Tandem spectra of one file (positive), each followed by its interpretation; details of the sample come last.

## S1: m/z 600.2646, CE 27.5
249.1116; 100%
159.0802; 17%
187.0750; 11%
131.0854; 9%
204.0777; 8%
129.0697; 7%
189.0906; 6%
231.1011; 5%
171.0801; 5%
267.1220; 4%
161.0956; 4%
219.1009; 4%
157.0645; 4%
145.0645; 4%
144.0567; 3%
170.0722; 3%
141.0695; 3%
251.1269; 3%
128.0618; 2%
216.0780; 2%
C28H42NO13+; most likely C28H38O13 as [M+NH4]+. No structure assigned. Class: Lignan glycosides. (p = 1.00).
Peaks: 129.0697 C10H9+ | 131.0854 C10H11+ | 159.0802 C11H11O+ | 161.0956 C11H13O+ | 171.0801 C12H11O+ | 187.0750 C12H11O2+ | 189.0906 C12H13O2+ | 231.1011 C14H15O3+ | 249.1116 C14H17O4+ | 267.1220 C14H19O5+
Ranked candidates for C28H38O13 [M+NH4]+: Lyoniresinol 9'-glucoside, COc1cc(C2c3c(cc(OC)c(O)c3OC)CC(CO)C2COC2OC(CO)C(O)C(O)C2O)cc(OC)c1O 26% | Lyoniresinol 9-glucoside, COc1cc(C2c3c(cc(OC)c(O)c3OC)CC(COC3OC(CO)C(O)C(O)C3O)C2CO)cc(OC)c1O 7% | other 67%

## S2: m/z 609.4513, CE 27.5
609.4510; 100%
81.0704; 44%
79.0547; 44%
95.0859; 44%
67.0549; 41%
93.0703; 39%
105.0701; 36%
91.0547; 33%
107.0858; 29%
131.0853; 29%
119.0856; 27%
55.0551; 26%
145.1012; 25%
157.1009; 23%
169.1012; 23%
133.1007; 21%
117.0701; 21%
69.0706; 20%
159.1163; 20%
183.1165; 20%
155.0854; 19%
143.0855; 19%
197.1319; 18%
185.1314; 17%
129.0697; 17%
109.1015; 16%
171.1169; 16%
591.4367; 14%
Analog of DG 36:6; mass difference -4.0313, -H4. 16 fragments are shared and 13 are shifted. Formula C39H60O5, [M+H]+. The link is tentative.
Peaks: 55.0551 C4H7+ | 67.0549 C5H7+ | 69.0706 C5H9+ | 79.0547 C6H7+ | 81.0704 C6H9+ | 91.0547 C7H7+ | 93.0703 C7H9+ | 95.0859 C7H11+ | 105.0701 C8H9+ | 107.0858 C8H11+ | 109.1015 C8H13+ | 117.0701 C9H9+ | 119.0856 C9H11+ | 129.0697 C10H9+ | 131.0853 C10H11+ | 133.1007 C10H13+ | 143.0855 C11H11+ | 145.1012 C11H13+ | 155.0854 C12H11+ | 157.1009 C12H13+ | 159.1163 C12H15+ | 169.1012 C13H13+ | 171.1169 C13H15+ | 183.1165 C14H15+ | 197.1319 C15H17+ | 609.4510 precursor

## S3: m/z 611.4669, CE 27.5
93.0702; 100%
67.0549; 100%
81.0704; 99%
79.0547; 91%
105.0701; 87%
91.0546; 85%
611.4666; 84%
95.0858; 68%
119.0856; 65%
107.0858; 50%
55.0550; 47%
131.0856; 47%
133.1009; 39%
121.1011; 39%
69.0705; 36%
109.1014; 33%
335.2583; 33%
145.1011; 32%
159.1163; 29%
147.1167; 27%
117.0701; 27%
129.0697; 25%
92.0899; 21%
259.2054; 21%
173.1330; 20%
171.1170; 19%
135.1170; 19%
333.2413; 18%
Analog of DG 36:6; mass difference -2.0157, -H2. 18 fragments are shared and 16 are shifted. Ion C39H63O5+, neutral C39H62O5. Suggests two fewer hydrogens (one more ring or double bond). The formula is firmer than the structure.
Peaks: 55.0550 C4H7+ | 67.0549 C5H7+ | 69.0705 C5H9+ | 79.0547 C6H7+ | 81.0704 C6H9+ | 91.0546 C7H7+ | 93.0702 C7H9+ | 95.0858 C7H11+ | 105.0701 C8H9+ | 107.0858 C8H11+ | 109.1014 C8H13+ | 117.0701 C9H9+ | 119.0856 C9H11+ | 121.1011 C9H13+ | 129.0697 C10H9+ | 131.0856 C10H11+ | 133.1009 C10H13+ | 135.1170 C10H15+ | 145.1011 C11H13+ | 147.1167 C11H15+ | 159.1163 C12H15+ | 171.1170 C13H15+ | 173.1330 C13H17+ | 259.2054 C18H27O+ | 333.2413 C21H33O3+ | 335.2583 C21H35O3+ | 611.4666 precursor

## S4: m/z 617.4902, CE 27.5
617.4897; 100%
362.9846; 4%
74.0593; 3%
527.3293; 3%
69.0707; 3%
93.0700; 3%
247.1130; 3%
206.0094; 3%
Unknown.

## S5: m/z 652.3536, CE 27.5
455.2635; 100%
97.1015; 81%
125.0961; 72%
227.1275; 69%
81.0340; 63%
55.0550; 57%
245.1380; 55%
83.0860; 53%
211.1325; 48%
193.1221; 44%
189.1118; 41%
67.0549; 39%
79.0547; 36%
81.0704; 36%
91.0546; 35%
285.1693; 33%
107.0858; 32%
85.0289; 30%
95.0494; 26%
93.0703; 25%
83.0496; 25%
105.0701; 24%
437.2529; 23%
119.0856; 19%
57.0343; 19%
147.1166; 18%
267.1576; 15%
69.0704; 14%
C30H54NO14+; most likely C30H50O14 as [M+NH4]+. No structure assigned. (p = 0.99).
Peaks: 55.0550 C4H7+ | 57.0343 C3H5O+ | 67.0549 C5H7+ | 69.0704 C5H9+ | 79.0547 C6H7+ | 81.0340 C5H5O+ | 81.0704 C6H9+ | 83.0496 C5H7O+ | 83.0860 C6H11+ | 85.0289 C4H5O2+ | 91.0546 C7H7+ | 93.0703 C7H9+ | 95.0494 C6H7O+ | 97.1015 C7H13+ | 105.0701 C8H9+ | 107.0858 C8H11+ | 119.0856 C9H11+ | 125.0961 C8H13O+ | 147.1166 C11H15+ | 189.1118 C9H17O4+ | 193.1221 C12H17O2+ | 211.1325 C12H19O3+ | 227.1275 C12H19O4+ | 245.1380 C12H21O5+ | 285.1693 C15H25O5+ | 455.2635 C24H39O8+

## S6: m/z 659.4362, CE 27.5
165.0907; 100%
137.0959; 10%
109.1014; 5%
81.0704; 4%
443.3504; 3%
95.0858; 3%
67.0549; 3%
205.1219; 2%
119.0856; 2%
Unknown.

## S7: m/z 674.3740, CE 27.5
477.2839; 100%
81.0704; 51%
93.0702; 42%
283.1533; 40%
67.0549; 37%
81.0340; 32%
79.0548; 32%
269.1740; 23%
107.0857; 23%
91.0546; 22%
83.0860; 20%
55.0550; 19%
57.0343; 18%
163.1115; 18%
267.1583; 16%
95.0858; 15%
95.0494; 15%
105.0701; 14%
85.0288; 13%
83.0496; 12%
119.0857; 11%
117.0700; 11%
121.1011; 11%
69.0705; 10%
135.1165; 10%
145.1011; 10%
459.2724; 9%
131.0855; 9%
C33H56NO13+; most likely C33H52O13 as [M+NH4]+. No structure assigned. (p = 0.96).
Peaks: 55.0550 C4H7+ | 57.0343 C3H5O+ | 67.0549 C5H7+ | 69.0705 C5H9+ | 79.0548 C6H7+ | 81.0340 C5H5O+ | 81.0704 C6H9+ | 83.0496 C5H7O+ | 83.0860 C6H11+ | 85.0288 C4H5O2+ | 91.0546 C7H7+ | 93.0702 C7H9+ | 95.0494 C6H7O+ | 95.0858 C7H11+ | 105.0701 C8H9+ | 107.0857 C8H11+ | 117.0700 C9H9+ | 119.0857 C9H11+ | 121.1011 C9H13+ | 131.0855 C10H11+ | 135.1165 C10H15+ | 145.1011 C11H13+ | 163.1115 C11H15O+ | 267.1583 C15H23O4+ | 269.1740 C15H25O4+ | 283.1533 C15H23O5+ | 477.2839 C27H41O7+

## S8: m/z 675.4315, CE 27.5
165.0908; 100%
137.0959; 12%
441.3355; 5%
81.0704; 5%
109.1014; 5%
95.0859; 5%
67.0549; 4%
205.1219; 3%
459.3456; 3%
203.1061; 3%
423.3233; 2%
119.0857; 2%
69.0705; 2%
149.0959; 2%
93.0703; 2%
Unassigned.

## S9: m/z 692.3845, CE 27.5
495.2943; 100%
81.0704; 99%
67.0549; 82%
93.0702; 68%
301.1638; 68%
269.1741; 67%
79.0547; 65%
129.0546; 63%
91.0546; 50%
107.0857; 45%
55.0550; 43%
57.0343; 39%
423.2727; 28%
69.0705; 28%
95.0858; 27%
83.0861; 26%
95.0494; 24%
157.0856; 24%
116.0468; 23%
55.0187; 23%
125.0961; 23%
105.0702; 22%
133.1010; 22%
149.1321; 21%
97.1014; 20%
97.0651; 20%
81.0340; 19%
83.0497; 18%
C33H58NO14+; most likely C33H54O14 as [M+NH4]+. No structure assigned. (p = 0.93).
Peaks: 55.0187 C3H3O+ | 55.0550 C4H7+ | 57.0343 C3H5O+ | 67.0549 C5H7+ | 69.0705 C5H9+ | 79.0547 C6H7+ | 81.0340 C5H5O+ | 81.0704 C6H9+ | 83.0497 C5H7O+ | 83.0861 C6H11+ | 91.0546 C7H7+ | 93.0702 C7H9+ | 95.0494 C6H7O+ | 95.0858 C7H11+ | 97.0651 C6H9O+ | 97.1014 C7H13+ | 105.0702 C8H9+ | 107.0857 C8H11+ | 125.0961 C8H13O+ | 129.0546 C6H9O3+ | 133.1010 C10H13+ | 149.1321 C11H17+ | 157.0856 C8H13O3+ | 269.1741 C15H25O4+ | 301.1638 C15H25O6+ | 423.2727 C24H39O6+ | 495.2943 C27H43O8+

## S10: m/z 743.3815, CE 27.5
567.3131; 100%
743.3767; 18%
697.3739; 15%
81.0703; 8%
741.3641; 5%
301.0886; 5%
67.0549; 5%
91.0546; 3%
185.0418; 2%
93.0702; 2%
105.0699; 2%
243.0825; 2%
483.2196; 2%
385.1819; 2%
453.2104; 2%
Unknown.

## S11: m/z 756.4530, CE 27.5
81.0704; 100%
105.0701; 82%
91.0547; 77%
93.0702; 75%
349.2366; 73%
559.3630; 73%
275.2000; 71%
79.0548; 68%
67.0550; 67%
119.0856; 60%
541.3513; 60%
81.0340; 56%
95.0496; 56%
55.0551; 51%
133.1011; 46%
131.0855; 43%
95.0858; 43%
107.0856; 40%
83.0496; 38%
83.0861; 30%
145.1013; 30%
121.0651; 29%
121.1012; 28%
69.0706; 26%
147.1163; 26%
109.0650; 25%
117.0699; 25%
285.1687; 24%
C39H66NO13+; most likely C39H62O13 as [M+NH4]+. No structure assigned. (p = 0.92).
Peaks: 55.0551 C4H7+ | 67.0550 C5H7+ | 69.0706 C5H9+ | 79.0548 C6H7+ | 81.0340 C5H5O+ | 81.0704 C6H9+ | 83.0496 C5H7O+ | 83.0861 C6H11+ | 91.0547 C7H7+ | 93.0702 C7H9+ | 95.0496 C6H7O+ | 95.0858 C7H11+ | 105.0701 C8H9+ | 107.0856 C8H11+ | 109.0650 C7H9O+ | 117.0699 C9H9+ | 119.0856 C9H11+ | 121.0651 C8H9O+ | 121.1012 C9H13+ | 131.0855 C10H11+ | 133.1011 C10H13+ | 145.1013 C11H13+ | 147.1163 C11H15+ | 275.2000 C18H27O2+ | 285.1687 C15H25O5+ | 349.2366 C21H33O4+ | 559.3630 C33H51O7+

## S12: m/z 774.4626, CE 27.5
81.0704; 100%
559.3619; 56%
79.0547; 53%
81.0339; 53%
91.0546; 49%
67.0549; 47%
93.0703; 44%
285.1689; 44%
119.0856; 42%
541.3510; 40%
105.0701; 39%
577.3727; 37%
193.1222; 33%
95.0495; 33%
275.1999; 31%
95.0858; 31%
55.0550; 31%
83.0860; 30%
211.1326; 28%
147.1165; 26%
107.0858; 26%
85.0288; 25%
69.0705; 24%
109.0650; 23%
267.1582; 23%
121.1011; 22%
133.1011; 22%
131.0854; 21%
C39H68NO14+; most likely C39H64O14 as [M+NH4]+. No structure assigned. (p = 0.93).
Peaks: 55.0550 C4H7+ | 67.0549 C5H7+ | 69.0705 C5H9+ | 79.0547 C6H7+ | 81.0339 C5H5O+ | 81.0704 C6H9+ | 83.0860 C6H11+ | 85.0288 C4H5O2+ | 91.0546 C7H7+ | 93.0703 C7H9+ | 95.0495 C6H7O+ | 95.0858 C7H11+ | 105.0701 C8H9+ | 107.0858 C8H11+ | 109.0650 C7H9O+ | 119.0856 C9H11+ | 121.1011 C9H13+ | 131.0854 C10H11+ | 133.1011 C10H13+ | 147.1165 C11H15+ | 193.1222 C12H17O2+ | 211.1326 C12H19O3+ | 267.1582 C15H23O4+ | 275.1999 C18H27O2+ | 285.1689 C15H25O5+ | 577.3727 C33H53O8+

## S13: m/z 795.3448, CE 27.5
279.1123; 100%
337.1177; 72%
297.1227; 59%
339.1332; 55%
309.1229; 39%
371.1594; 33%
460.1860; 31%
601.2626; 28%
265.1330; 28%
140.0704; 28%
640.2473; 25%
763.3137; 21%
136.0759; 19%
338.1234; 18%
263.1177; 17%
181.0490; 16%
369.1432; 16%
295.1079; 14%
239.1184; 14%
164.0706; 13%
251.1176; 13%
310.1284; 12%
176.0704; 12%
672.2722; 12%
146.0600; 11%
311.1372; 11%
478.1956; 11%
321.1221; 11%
No annotation.

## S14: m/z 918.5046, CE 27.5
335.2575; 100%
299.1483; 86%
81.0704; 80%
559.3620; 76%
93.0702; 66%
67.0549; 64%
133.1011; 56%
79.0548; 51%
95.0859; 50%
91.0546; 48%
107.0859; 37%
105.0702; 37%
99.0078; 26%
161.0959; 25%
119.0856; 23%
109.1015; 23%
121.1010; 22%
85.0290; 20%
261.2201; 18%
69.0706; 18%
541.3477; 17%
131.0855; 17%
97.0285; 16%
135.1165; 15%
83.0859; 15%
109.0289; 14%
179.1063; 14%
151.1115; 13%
C45H76NO18+; most likely C45H72O18 as [M+NH4]+. No structure assigned. (p = 0.90).
Peaks: 67.0549 C5H7+ | 69.0706 C5H9+ | 79.0548 C6H7+ | 81.0704 C6H9+ | 83.0859 C6H11+ | 85.0290 C4H5O2+ | 91.0546 C7H7+ | 93.0702 C7H9+ | 95.0859 C7H11+ | 97.0285 C5H5O2+ | 99.0078 C4H3O3+ | 105.0702 C8H9+ | 107.0859 C8H11+ | 109.0289 C6H5O2+ | 109.1015 C8H13+ | 119.0856 C9H11+ | 121.1010 C9H13+ | 131.0855 C10H11+ | 133.1011 C10H13+ | 135.1165 C10H15+ | 151.1115 C10H15O+ | 161.0959 C11H13O+ | 179.1063 C11H15O2+ | 299.1483 C15H23O6+ | 335.2575 C21H35O3+ | 559.3620 C33H51O7+

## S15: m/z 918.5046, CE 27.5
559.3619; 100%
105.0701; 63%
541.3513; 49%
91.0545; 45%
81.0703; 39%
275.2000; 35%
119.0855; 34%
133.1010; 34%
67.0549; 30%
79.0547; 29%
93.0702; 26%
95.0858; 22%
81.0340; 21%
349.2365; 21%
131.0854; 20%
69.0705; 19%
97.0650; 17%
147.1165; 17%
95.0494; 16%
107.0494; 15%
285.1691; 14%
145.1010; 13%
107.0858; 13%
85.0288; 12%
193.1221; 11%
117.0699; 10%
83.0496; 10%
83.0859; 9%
C45H76NO18+; most likely C45H72O18 as [M+NH4]+. No structure assigned. (p = 0.96).
Peaks: 67.0549 C5H7+ | 69.0705 C5H9+ | 79.0547 C6H7+ | 81.0340 C5H5O+ | 81.0703 C6H9+ | 83.0496 C5H7O+ | 83.0859 C6H11+ | 85.0288 C4H5O2+ | 91.0545 C7H7+ | 93.0702 C7H9+ | 95.0494 C6H7O+ | 95.0858 C7H11+ | 97.0650 C6H9O+ | 105.0701 C8H9+ | 107.0494 C7H7O+ | 107.0858 C8H11+ | 117.0699 C9H9+ | 119.0855 C9H11+ | 131.0854 C10H11+ | 133.1010 C10H13+ | 145.1010 C11H13+ | 147.1165 C11H15+ | 193.1221 C12H17O2+ | 275.2000 C18H27O2+ | 285.1691 C15H25O5+ | 349.2365 C21H33O4+ | 541.3513 C33H49O6+ | 559.3619 C33H51O7+

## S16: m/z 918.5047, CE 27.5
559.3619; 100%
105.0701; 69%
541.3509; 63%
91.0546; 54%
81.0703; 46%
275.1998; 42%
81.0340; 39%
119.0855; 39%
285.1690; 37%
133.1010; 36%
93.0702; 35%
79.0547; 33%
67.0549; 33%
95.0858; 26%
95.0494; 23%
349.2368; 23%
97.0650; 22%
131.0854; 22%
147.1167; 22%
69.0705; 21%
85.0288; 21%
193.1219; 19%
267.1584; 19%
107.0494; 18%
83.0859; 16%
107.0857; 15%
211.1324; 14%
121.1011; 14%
C45H76NO18+; most likely C45H72O18 as [M+NH4]+. No structure assigned. (p = 0.96).
Peaks: 67.0549 C5H7+ | 69.0705 C5H9+ | 79.0547 C6H7+ | 81.0340 C5H5O+ | 81.0703 C6H9+ | 83.0859 C6H11+ | 85.0288 C4H5O2+ | 91.0546 C7H7+ | 93.0702 C7H9+ | 95.0494 C6H7O+ | 95.0858 C7H11+ | 97.0650 C6H9O+ | 105.0701 C8H9+ | 107.0494 C7H7O+ | 107.0857 C8H11+ | 119.0855 C9H11+ | 121.1011 C9H13+ | 131.0854 C10H11+ | 133.1010 C10H13+ | 147.1167 C11H15+ | 193.1219 C12H17O2+ | 211.1324 C12H19O3+ | 267.1584 C15H23O4+ | 275.1998 C18H27O2+ | 285.1690 C15H25O5+ | 349.2368 C21H33O4+ | 541.3509 C33H49O6+ | 559.3619 C33H51O7+

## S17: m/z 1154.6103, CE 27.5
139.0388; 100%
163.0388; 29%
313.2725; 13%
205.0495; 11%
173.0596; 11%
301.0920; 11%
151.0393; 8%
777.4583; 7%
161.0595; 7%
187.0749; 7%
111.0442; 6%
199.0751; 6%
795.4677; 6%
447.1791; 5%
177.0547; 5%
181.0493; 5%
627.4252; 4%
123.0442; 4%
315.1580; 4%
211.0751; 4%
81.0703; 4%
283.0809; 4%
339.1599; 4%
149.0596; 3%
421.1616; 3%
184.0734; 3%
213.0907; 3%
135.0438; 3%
Unknown.

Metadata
Study organism: Cercis glabra
Acquired on: Q Exactive
Title: Reference metabolome of Cercis glabra, several tissues, redundant spectra removed
